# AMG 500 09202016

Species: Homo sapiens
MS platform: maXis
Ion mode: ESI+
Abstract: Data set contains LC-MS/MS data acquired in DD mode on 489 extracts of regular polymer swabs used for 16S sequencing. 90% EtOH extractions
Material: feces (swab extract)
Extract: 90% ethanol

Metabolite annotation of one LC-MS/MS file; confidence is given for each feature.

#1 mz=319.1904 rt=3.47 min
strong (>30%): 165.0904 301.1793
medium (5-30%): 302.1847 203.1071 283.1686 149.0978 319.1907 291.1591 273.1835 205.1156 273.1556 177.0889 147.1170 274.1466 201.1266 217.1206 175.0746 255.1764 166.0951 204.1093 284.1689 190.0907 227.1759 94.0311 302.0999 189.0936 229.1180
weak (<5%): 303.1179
Ion formula C19H27O4+; adduct and structure open. Confidence 1.00.
Assigned peaks: 147.1170 C11H15+ | 165.0904 C10H13O2+ | 175.0746 C11H11O2+ | 201.1266 C14H17O+ | 217.1206 C14H17O2+ | 273.1835 C18H25O2+ | 283.1686 C19H23O2+ | 291.1591 C17H23O4+ | 301.1793 C19H25O3+ | 319.1907 C19H27O4+ precursor

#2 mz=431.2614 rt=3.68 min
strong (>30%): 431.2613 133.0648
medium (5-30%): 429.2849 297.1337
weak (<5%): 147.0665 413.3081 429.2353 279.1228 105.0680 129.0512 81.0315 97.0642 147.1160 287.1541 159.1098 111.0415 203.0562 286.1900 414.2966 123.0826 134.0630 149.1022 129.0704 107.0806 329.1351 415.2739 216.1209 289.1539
No confident match or formula.

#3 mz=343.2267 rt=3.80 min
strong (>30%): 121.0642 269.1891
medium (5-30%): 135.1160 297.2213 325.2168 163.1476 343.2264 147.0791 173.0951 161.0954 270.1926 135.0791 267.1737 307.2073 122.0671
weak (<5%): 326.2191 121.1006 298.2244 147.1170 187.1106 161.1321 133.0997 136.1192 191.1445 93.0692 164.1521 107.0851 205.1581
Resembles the [M+H]+ spectrum of testolactone (CC12CCC3C(CC=C4CC(=O)C=CC43C)C1CCC(=O)O2, m/z 301.1798); the precursor differs by +C3H6. Formula C22H30O3, [M+H]+. Treat the relationship as a lead only.
Assigned peaks: 93.0692 C7H9+ | 107.0851 C8H11+ | 121.0642 C8H9O+ | 121.1006 C9H13+ | 133.0997 C10H13+ | 135.0791 C9H11O+ | 135.1160 C10H15+ | 147.0791 C10H11O+ | 147.1170 C11H15+ | 161.0954 C11H13O+ | 161.1321 C12H17+ | 163.1476 C12H19+ | 173.0951 C12H13O+ | 187.1106 C13H15O+ | 205.1581 C14H21O+ | 267.1737 C19H23O+ | 343.2264 C22H31O3+ precursor

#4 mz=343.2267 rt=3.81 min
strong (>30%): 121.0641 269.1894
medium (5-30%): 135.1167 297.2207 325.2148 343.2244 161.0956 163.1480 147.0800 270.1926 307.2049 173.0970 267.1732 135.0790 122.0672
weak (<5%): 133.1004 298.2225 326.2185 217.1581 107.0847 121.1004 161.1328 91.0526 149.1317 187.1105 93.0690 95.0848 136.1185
Ion formula C22H31O3+; adduct and structure open. Likely class: Steroids and steroid derivatives. Confidence 1.00.
Assigned peaks: 121.0641 C8H9O+ | 133.1004 C10H13+ | 135.0790 C9H11O+ | 135.1167 C10H15+ | 147.0800 C10H11O+ | 161.0956 C11H13O+ | 163.1480 C12H19+ | 267.1732 C19H23O+ | 269.1894 C19H25O+ | 297.2207 C21H29O+ | 307.2049 C22H27O+ | 325.2148 C22H29O2+ | 343.2244 C22H31O3+ precursor

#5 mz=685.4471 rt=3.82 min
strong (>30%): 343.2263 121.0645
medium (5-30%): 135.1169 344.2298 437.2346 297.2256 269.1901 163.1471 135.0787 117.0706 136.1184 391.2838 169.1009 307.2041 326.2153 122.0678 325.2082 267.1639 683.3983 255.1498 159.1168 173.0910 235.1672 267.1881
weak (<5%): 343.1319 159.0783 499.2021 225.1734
Ion formula C44H61O6+; adduct and structure open. Likely class: Steroids and steroid derivatives. Confidence 0.93.
Assigned peaks: 121.0645 C8H9O+ | 135.1169 C10H15+ | 159.1168 C12H15+ | 163.1471 C12H19+ | 169.1009 C13H13+ | 235.1672 C15H23O2+ | 269.1901 C19H25O+ | 307.2041 C22H27O+ | 343.1319 C23H19O3+ | 343.2263 C22H31O3+ | 391.2838 C24H39O4+
